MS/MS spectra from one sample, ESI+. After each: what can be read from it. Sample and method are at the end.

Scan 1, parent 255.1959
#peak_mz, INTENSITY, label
55.0546, 6, C4H7+
67.0543, 9, C5H7+
69.0700, 14, C5H9+
71.0492, 61, C4H7O+
79.0541, 12, C6H7+
81.0700, 34, C6H9+
89.0598, 18, 
91.0543, 14, C7H7+
93.0700, 34, C7H9+
95.0491, 9, C6H7O+
95.0855, 30, C7H11+
105.0335, 55, C7H5O+
105.0698, 9, C8H9+
107.0857, 40, C8H11+
109.1012, 24, C8H13+
121.1009, 18, C9H13+
123.1167, 8, C9H15+
125.0959, 20, C8H13O+
131.0493, 5, 
133.1006, 8, C10H13+
135.1167, 11, C10H15+
137.0236, 18, 
147.1173, 13, 
149.1326, 80, C11H17+
151.1120, 11, C10H15O+
177.0545, 5, 
181.0647, 8, 
191.1799, 6, C14H23+ loss of CH2O2 + H2O
194.0728, 7, 
199.0751, 23, 
201.1646, 7, C15H21+ loss of 3 H2O
209.0964, 47, 
219.1745, 32, C15H23O+ loss of 2 H2O
227.0694, 9, 
237.1849, 100, C15H25O2+ loss of H2O
255.1955, 26, precursor
The ion is C15H27O3+. tR 324 s.

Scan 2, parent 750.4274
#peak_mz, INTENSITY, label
61.0286, 9, C2H5O2+
73.0285, 4, C3H5O2+
81.0701, 7, C6H9+
85.0285, 12, C4H5O2+
91.0391, 10, C3H7O3+
93.0699, 5, C7H9+
95.0857, 8, C7H11+
97.0284, 5, C5H5O2+
105.0699, 7, C8H9+
107.0855, 6, C8H11+
109.1013, 4, C8H13+
119.0859, 7, C9H11+
127.0391, 5, C6H7O3+
131.0857, 5, C10H11+
133.1012, 9, C10H13+
145.0499, 5, C6H9O4+
145.1012, 10, C11H13+
147.1171, 5, C11H15+
157.1014, 5, C12H13+
159.1169, 6, C12H15+
161.1325, 6, C12H17+
163.0601, 11, C6H11O5+
171.1169, 5, C13H15+
185.1325, 5, C14H17+
199.1485, 7, C15H19+
213.1638, 8, C16H21+
227.1793, 5, C17H23+
245.1538, 5, C16H21O2+
319.2420, 5, C24H31+
337.2517, 6, C24H33O+
355.2630, 100, C24H35O2+
373.2736, 97, C24H37O3+
391.2830, 11, C24H39O4+
C36H64NO15+; most likely C36H60O15 as [M+NH4]+. No structure assigned. tR 325 s.

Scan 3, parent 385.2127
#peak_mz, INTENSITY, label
55.0546, 5, C4H7+
72.0809, 100, C4H10N+
91.0543, 6, C7H7+
93.0701, 9, C7H9+
95.0857, 4, C7H11+
107.0492, 16, C7H7O+
107.0856, 5, C8H11+
121.0650, 68, C8H9O+
149.0600, 67, C9H9O2+
219.1496, 6, C13H19N2O+
220.1333, 100, C13H18NO2+
237.1599, 65, C13H21N2O2+
385.2122, 52, precursor
The ion is C22H29N2O4+. tR 326 s.

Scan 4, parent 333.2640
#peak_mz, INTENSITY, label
55.0545, 20, C4H7+
57.0338, 5, C3H5O+
57.0703, 5, C4H9+
67.0544, 69, C5H7+
69.0700, 32, C5H9+
71.0492, 9, C4H7O+
79.0543, 28, C6H7+
81.0700, 92, C6H9+
83.0492, 5, C5H7O+
83.0855, 16, C6H11+
85.0647, 5, C5H9O+
91.0541, 11, C7H7+
93.0700, 31, C7H9+
95.0856, 80, C7H11+
97.0648, 5, C6H9O+
97.1013, 10, C7H13+
105.0701, 11, C8H9+
107.0857, 23, C8H11+
109.1014, 43, C8H13+
119.0859, 12, C9H11+
121.1015, 22, C9H13+
123.1170, 19, C9H15+
131.0857, 8, C10H11+
133.1012, 10, C10H13+
135.1169, 17, C10H15+
137.1328, 10, C10H17+
145.1013, 5, C11H13+
147.1169, 10, C11H15+
159.1169, 6, C12H15+
161.1332, 10, C12H17+
173.1324, 5, C13H17+
223.1696, 5, 
243.2116, 8, C18H27+ loss of H10O5
261.2212, 24, C18H29O+ loss of H8O4
279.2319, 100, C18H31O2+ loss of 3 H2O
297.2438, 11, C18H33O3+ loss of 2 H2O
C18H37O5+; most likely C18H36O5 as [M+H]+. No structure assigned. tR 327 s.
Possible structures for C18H36O5 [M+H]+ (probability): CCCCCC(O)C(O)CC(O)CCCCCCCCC(=O)O (in silico): 0.05; 9,10,13-trihydroxystearic acid, CCCCCC(O)CCC(O)C(O)CCCCCCCC(=O)O: 0.04; 9,12,13-trihydroxyoctadecanoic acid, CCCCCC(O)C(O)CCC(O)CCCCCCCC(=O)O (in silico): 0.03; other: 0.88

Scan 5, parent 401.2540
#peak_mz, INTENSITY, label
55.0546, 19, C4H7+
67.0544, 72, C5H7+
69.0701, 22, C5H9+
70.0653, 19, 
71.0492, 12, C4H7O+
72.0808, 7, 
79.0543, 24, C6H7+
81.0700, 100, C6H9+
83.0857, 16, C6H11+
85.0649, 10, C5H9O+
91.0543, 15, C7H7+
93.0699, 29, C7H9+
95.0857, 99, C7H11+
97.0649, 8, C6H9O+
97.1013, 11, C7H13+
105.0700, 15, C8H9+
107.0858, 21, C8H11+
109.1014, 44, C8H13+
111.0805, 7, C7H11O+
119.0854, 14, C9H11+
121.1013, 22, C9H13+
123.1169, 18, C9H15+
131.0857, 8, C10H11+
133.1016, 14, C10H13+
135.1170, 14, C10H15+
145.1012, 10, C11H13+
147.1169, 11, C11H15+
149.1325, 7, C11H17+
159.1170, 11, C12H15+
161.1327, 12, C12H17+
243.2108, 7, C18H27+
261.2218, 21, C18H29O+
279.2315, 17, C18H31O2+
347.2211, 14, C21H31O4+ loss of 3 H2O
365.2319, 20, C21H33O5+ loss of 2 H2O
383.2451, 20, C21H35O6+ loss of H2O
Level 4: C21H36O7 | [M+H]+. tR 328 s.

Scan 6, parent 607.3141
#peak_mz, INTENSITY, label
106.0652, 8, C7H8N+
148.0759, 49, C9H10NO+
166.0865, 100, C9H12NO2+
273.1593, 5, C16H21N2O2+
291.1705, 36, C16H23N2O3+
464.2191, 6, C26H30N3O5+
589.3015, 7, C33H41N4O6+ loss of H2O
C33H43N4O7+; most likely C33H42N4O7 as [M+H]+. No structure assigned. tR 328 s.

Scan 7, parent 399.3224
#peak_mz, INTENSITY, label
55.0546, 9, C4H7+
57.0701, 5, C4H9+
58.0654, 15, C3H8N+
67.0544, 27, C5H7+
69.0700, 7, C5H9+
70.0653, 100, C4H8N+
72.0809, 7, C4H10N+
79.0543, 8, C6H7+
81.0700, 23, C6H9+
83.0491, 5, C5H7O+
84.0808, 5, C5H10N+
86.0964, 5, C5H12N+
88.0756, 13, C4H10NO+
91.0542, 7, C7H7+
93.0701, 19, C7H9+
95.0858, 21, C7H11+
105.0698, 6, C8H9+
107.0857, 10, C8H11+
109.1012, 8, C8H13+
117.0702, 5, C9H9+
119.0854, 7, C9H11+
121.1016, 8, C9H13+
123.1171, 5, C9H15+
133.1012, 7, C10H13+
135.1167, 4, C10H15+
147.1167, 4, C11H15+
316.2635, 7, C21H34NO+ loss of CH9NO3
334.2744, 7, C21H36NO2+ loss of CH7NO2
363.2580, 5, 
363.3007, 65, C22H39N2O2+ loss of 2 H2O
381.3119, 43, C22H41N2O3+ loss of H2O
399.3193, 9, precursor
C22H43N2O4+; most likely C22H42N2O4 as [M+H]+. No structure assigned. tR 330 s.

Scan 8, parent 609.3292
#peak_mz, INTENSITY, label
55.0546, 4, C4H7+
83.0855, 7, C6H11+
106.0654, 13, C7H8N+
108.0809, 30, C7H10N+
126.0913, 5, C7H12NO+
148.0759, 52, C9H10NO+
150.0917, 33, C9H12NO+
164.0710, 4, C9H10NO2+
166.0865, 100, C9H12NO2+
168.1022, 49, C9H14NO2+
180.1022, 5, C10H14NO2+
273.1601, 6, C16H21N2O2+
275.1763, 7, C16H23N2O2+
291.1707, 36, C16H23N2O3+
293.1861, 37, C16H25N2O3+
343.1654, 7, C19H23N2O4+
359.1604, 8, C19H23N2O5+
466.2345, 6, C26H32N3O5+
484.2472, 5, 
591.3165, 8, C33H43N4O6+ loss of H2O
609.3284, 6, precursor
C33H45N4O7+; most likely C33H44N4O7 as [M+H]+. No structure assigned. Likely class: Tetrapyrroles and derivatives. tR 331 s.

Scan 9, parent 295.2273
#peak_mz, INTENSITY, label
55.0182, 20, C3H3O+
55.0546, 44, C4H7+
57.0702, 14, C4H9+
67.0544, 65, C5H7+
69.0701, 36, C5H9+
71.0857, 49, C5H11+
79.0544, 41, C6H7+
81.0335, 13, C5H5O+
81.0699, 67, C6H9+
83.0491, 14, C5H7O+
83.0857, 27, C6H11+
91.0545, 27, C7H7+
93.0700, 56, C7H9+
95.0493, 21, C6H7O+
95.0856, 41, C7H11+
97.0651, 18, C6H9O+
97.1011, 21, C7H13+
99.0804, 34, C6H11O+
105.0703, 27, C8H9+
107.0856, 30, C8H11+
109.1014, 26, C8H13+
111.0807, 15, C7H11O+
119.0857, 20, C9H11+
121.1013, 22, C9H13+
125.0963, 17, C8H13O+
133.1013, 14, C10H13+
135.1170, 24, C10H15+
149.1331, 16, C11H17+
151.1122, 30, C10H15O+
161.1326, 19, C12H17+
163.1122, 16, C11H15O+
179.1429, 18, C12H19O+
189.1123, 23, 
259.2053, 16, C18H27O+ loss of 2 H2O
277.2164, 100, C18H29O2+ loss of H2O
295.2287, 37, precursor
The ion is C18H31O3+. tR 332 s.

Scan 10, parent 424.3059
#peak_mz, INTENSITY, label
55.0545, 4, C4H7+
67.0544, 7, C5H7+
81.0700, 8, C6H9+
91.0543, 5, 
93.0700, 7, C7H9+
95.0855, 7, C7H11+
105.0701, 9, C8H9+
107.0855, 7, C8H11+
109.1012, 5, 
119.0856, 9, C9H11+
121.1013, 4, C9H13+
123.0809, 4, C8H11O+
131.0857, 6, C10H11+
133.1010, 8, C10H13+
134.0966, 5, 
143.0861, 4, C11H11+
145.1009, 11, C11H13+
147.1168, 6, C11H15+
157.1015, 9, C12H13+
159.1176, 11, C12H15+
169.1013, 5, C13H13+
171.1169, 7, C13H15+
183.1174, 5, C14H15+
185.1337, 4, 
199.1487, 5, C15H19+
211.1486, 5, C16H19+
225.1635, 4, 
255.1483, 5, 
335.2369, 10, C24H31O+ loss of H11NO4
353.2477, 38, C24H33O2+ loss of H9NO3
371.2578, 100, C24H35O3+ loss of 2 H2O + NH3
389.2692, 7, 
424.3094, 9, precursor
3-Dehydrocholic acid, C24H38O5, [M+NH4]+, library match (level 2). SMILES CC(CCC(=O)O)C1CCC2C3C(O)CC4CC(=O)CCC4(C)C3CC(O)C12C. tR 332 s.

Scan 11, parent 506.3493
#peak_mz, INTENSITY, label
55.0545, 21, C4H7+
79.0543, 23, C6H7+
81.0700, 53, C6H9+
91.0544, 29, C7H7+
93.0700, 53, C7H9+
95.0856, 58, C7H11+
105.0700, 52, C8H9+
107.0857, 50, C8H11+
109.1014, 28, C8H13+
119.0857, 66, C9H11+
121.1013, 38, C9H13+
131.0856, 44, C10H11+
133.1012, 42, C10H13+
145.1010, 55, C11H13+
147.1169, 45, C11H15+
149.1326, 100, C11H17+
157.1010, 31, C12H13+
159.1170, 48, C12H15+
161.1329, 36, C12H17+
163.1482, 24, C12H19+
171.1172, 21, C13H15+
173.1328, 59, C13H17+
175.1481, 77, C13H19+
185.1331, 25, C14H17+
191.1435, 45, C13H19O+
209.1544, 37, C13H21O2+
355.2602, 26, 
371.2589, 39, C24H35O3+
372.2622, 33, 
373.2663, 35, 
407.2972, 35, 
424.3032, 22, 
425.3077, 59, 
443.3163, 31, C28H43O4+ loss of CH5NO2
453.3022, 35, C29H41O4+ loss of 2 H2O + NH3
489.3238, 63, C29H45O6+ loss of NH3
The ion is C29H48NO6+. tR 333 s.

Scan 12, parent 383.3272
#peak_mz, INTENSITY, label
55.0546, 8, C4H7+
67.0543, 13, C5H7+
69.0700, 6, C5H9+
70.0652, 10, C4H8N+
72.0809, 70, C4H10N+
79.0542, 8, C6H7+
81.0700, 15, C6H9+
91.0544, 6, C7H7+
93.0700, 8, C7H9+
95.0856, 14, C7H11+
105.0700, 7, C8H9+
107.0855, 5, C8H11+
119.0857, 4, C9H11+
121.1017, 5, C9H13+
348.2896, 27, C22H38NO2+ loss of H2O + NH3
365.3163, 100, C22H41N2O2+ loss of H2O
383.3258, 5, precursor
C22H43N2O3+; most likely C22H42N2O3 as [M+H]+. No structure assigned. tR 333 s.

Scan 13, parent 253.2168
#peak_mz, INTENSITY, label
55.0545, 76, C4H7+
57.0702, 22, C4H9+
67.0544, 54, C5H7+
69.0700, 100, C5H9+
71.0492, 9, C4H7O+
79.0543, 25, C6H7+
81.0699, 93, C6H9+
83.0855, 67, C6H11+
85.0649, 9, C5H9O+
91.0544, 26, C7H7+
93.0699, 37, C7H9+
95.0856, 86, C7H11+
97.0647, 15, C6H9O+
97.1013, 52, C7H13+
99.0807, 9, C6H11O+
105.0700, 23, C8H9+
107.0855, 30, C8H11+
109.1013, 44, C8H13+
111.0806, 9, C7H11O+
111.1166, 20, C8H15+
119.0857, 28, C9H11+
121.1013, 42, C9H13+
123.1170, 20, C9H15+
125.0964, 12, C8H13O+
133.1012, 22, C10H13+
135.1169, 37, C10H15+
137.0963, 12, C9H13O+
139.1117, 11, C9H15O+
147.1170, 25, 
151.1120, 10, C10H15O+
151.1481, 10, C11H19+
161.1325, 16, 
165.1271, 8, C11H17O+ loss of C5H12O
217.1952, 44, C16H25+ loss of 2 H2O
235.2059, 37, C16H27O+ loss of H2O
253.2168, 48, precursor
The ion is C16H29O2+. tR 334 s.

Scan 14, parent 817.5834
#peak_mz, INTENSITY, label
55.0545, 4, C4H7+
67.0544, 5, C5H7+
79.0542, 4, C6H7+
81.0699, 16, C6H9+
91.0543, 4, C7H7+
93.0699, 10, C7H9+
95.0856, 10, C7H11+
105.0700, 14, C8H9+
107.0856, 10, C8H11+
109.1013, 8, C8H13+
119.0856, 10, C9H11+
121.1012, 10, C9H13+
131.0857, 8, C10H11+
133.1013, 11, C10H13+
135.1169, 9, C10H15+
145.1013, 11, C11H13+
147.1170, 13, C11H15+
149.1328, 4, C11H17+
157.1016, 5, C12H13+
159.1169, 24, C12H15+
161.1326, 14, C12H17+
173.1326, 9, C13H17+
175.1479, 4, C13H19+
185.1327, 6, C14H17+
199.1482, 8, C15H19+
213.1637, 8, C16H21+
319.2417, 5, C24H31+
337.2527, 13, C24H33O+
355.2629, 100, C24H35O2+
373.2734, 74, C24H37O3+
The ion is C48H81O10+. Likely class: Steroids and steroid derivatives. tR 334 s.
Possible structures for C24H40O5 [2M+H]+ (probability): Muricholic acid, CC(CCC(=O)O)C1CCC2C3C(O)C(O)C4CC(O)CCC4(C)C3CCC12C: 0.30; other: 0.70

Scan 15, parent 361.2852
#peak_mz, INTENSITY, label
55.0546, 11, C4H7+
67.0544, 40, C5H7+
69.0700, 11, C5H9+
70.0652, 7, C4H8N+
72.0809, 64, C4H10N+
79.0542, 11, C6H7+
81.0699, 40, C6H9+
91.0544, 12, C7H7+
93.0700, 8, C7H9+
95.0857, 10, C7H11+
105.0700, 10, C8H9+
109.1013, 8, C8H13+
117.0699, 7, C9H9+
119.0857, 9, C9H11+
123.0801, 5, C8H11O+
123.1170, 7, C9H15+
129.0701, 12, C10H9+
131.0855, 7, C10H11+
133.0651, 5, C9H9O+
133.1013, 5, C10H13+
135.0805, 8, C9H11O+
143.0857, 6, C11H11+
147.0806, 17, C10H11O+
151.0754, 7, C9H11O2+
157.1017, 6, C12H13+
161.0960, 6, C11H13O+
163.0757, 10, C10H11O2+
171.1176, 5, C13H15+
175.0753, 12, C11H11O2+
175.1117, 6, C12H15O+
245.1904, 9, C17H25O+
255.1745, 5, 
273.1844, 9, C18H25O2+ loss of C4H12N2
290.2108, 9, C18H28NO2+ loss of C4H9N
344.2584, 34, C22H34NO2+ loss of NH3
361.2852, 100, precursor
Tentative composition C22H37N2O2+. tR 335 s.

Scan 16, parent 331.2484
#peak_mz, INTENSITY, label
55.0182, 12, C3H3O+
55.0546, 50, C4H7+
57.0703, 12, C4H9+
67.0544, 57, C5H7+
69.0700, 63, C5H9+
71.0492, 19, C4H7O+
79.0544, 46, C6H7+
81.0700, 61, C6H9+
83.0492, 12, C5H7O+
83.0858, 24, C6H11+
91.0542, 18, C7H7+
93.0700, 66, C7H9+
95.0857, 56, C7H11+
97.0648, 15, C6H9O+
97.1014, 34, C7H13+
105.0700, 18, C8H9+
107.0855, 42, C8H11+
109.1014, 34, C8H13+
119.0859, 25, C9H11+
121.1013, 49, C9H13+
123.0808, 27, 
123.1170, 19, C9H15+
125.0967, 22, C8H13O+
131.0860, 10, C10H11+
133.1012, 14, C10H13+
135.1172, 41, C10H15+
137.0964, 14, 
139.1119, 17, C9H15O+
149.1326, 10, C11H17+
153.1274, 16, C10H17O+
161.1324, 12, C12H17+
203.1280, 10, 
249.2210, 9, 
259.2053, 18, 
277.2166, 100, C18H29O2+ loss of 3 H2O
295.2270, 81, C18H31O3+ loss of 2 H2O
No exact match. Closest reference: FA 18:2;O ([M+H]+ 297.2424), shifted by +34.0055 (+H2O2). Likely C18H34O5, observed as [M+H]+. Suggests two hydroxyls across a double bond. Treat the relationship as a lead only. tR 337 s.

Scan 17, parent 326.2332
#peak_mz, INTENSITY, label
67.0544, 6, C5H7+
69.0700, 11, C5H9+
79.0543, 12, C6H7+
81.0699, 10, C6H9+
83.0492, 7, C5H7O+
86.0965, 100, C5H12N+
91.0544, 10, C7H7+
93.0700, 19, C7H9+
95.0854, 6, C7H11+
105.0698, 6, C8H9+
107.0855, 11, C8H11+
117.0701, 5, 
131.0858, 5, C10H11+
132.1021, 52, C6H14NO2+
133.1013, 16, C10H13+
135.1170, 13, C10H15+
149.1326, 7, C11H17+
159.1168, 4, 
177.1277, 9, C12H17O+
262.2164, 6, C17H28NO+ loss of CH2O2 + H2O
280.2264, 6, C17H30NO2+ loss of CH2O2
308.2221, 14, C18H30NO3+ loss of H2O
326.2327, 17, precursor
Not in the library, but it fragments like JA-L-Ile (CCC=CCC1C(=O)CCC1CC(=O)NC(C(=O)O)C(C)CC) offset by +2.0157 = +H2. So [M+H]+ of C18H31NO4. The formula is firmer than the structure. tR 339 s.

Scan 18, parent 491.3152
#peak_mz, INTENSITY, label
69.0700, 15, C5H9+
70.0652, 11, C4H8N+
81.0699, 7, C6H9+
82.0652, 12, C5H8N+
84.0808, 75, C5H10N+
86.0965, 100, C5H12N+
87.0998, 12, 
93.0699, 5, C7H9+
105.0699, 4, C8H9+
116.0707, 26, C5H10NO2+
126.0913, 4, C7H12NO+
128.0707, 12, C6H10NO2+
128.1072, 9, C7H14NO+
130.0864, 17, C6H12NO2+
166.1592, 7, C11H20N+
183.1859, 6, C11H23N2+
192.1381, 5, C12H18NO+
229.1549, 6, C11H21N2O3+
234.1489, 15, C14H20NO2+
235.1526, 6, 
255.1702, 13, C13H23N2O3+
262.1436, 13, C15H20NO3+
263.1473, 6, 
327.1955, 6, C21H27O3+
405.2402, 5, C22H33N2O5+ loss of C5H10O
455.2898, 7, C27H39N2O4+ loss of 2 H2O
473.3011, 59, C27H41N2O5+ loss of H2O
491.3114, 19, precursor
The ion is C27H43N2O6+. tR 340 s.

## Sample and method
Source: Mus musculus
Acquired on: Q Exactive
Strain: C57BL/6J
Method: Q Exactive
Material: feces
Study: Hyperglycemic Gut Antibiotic Resilience
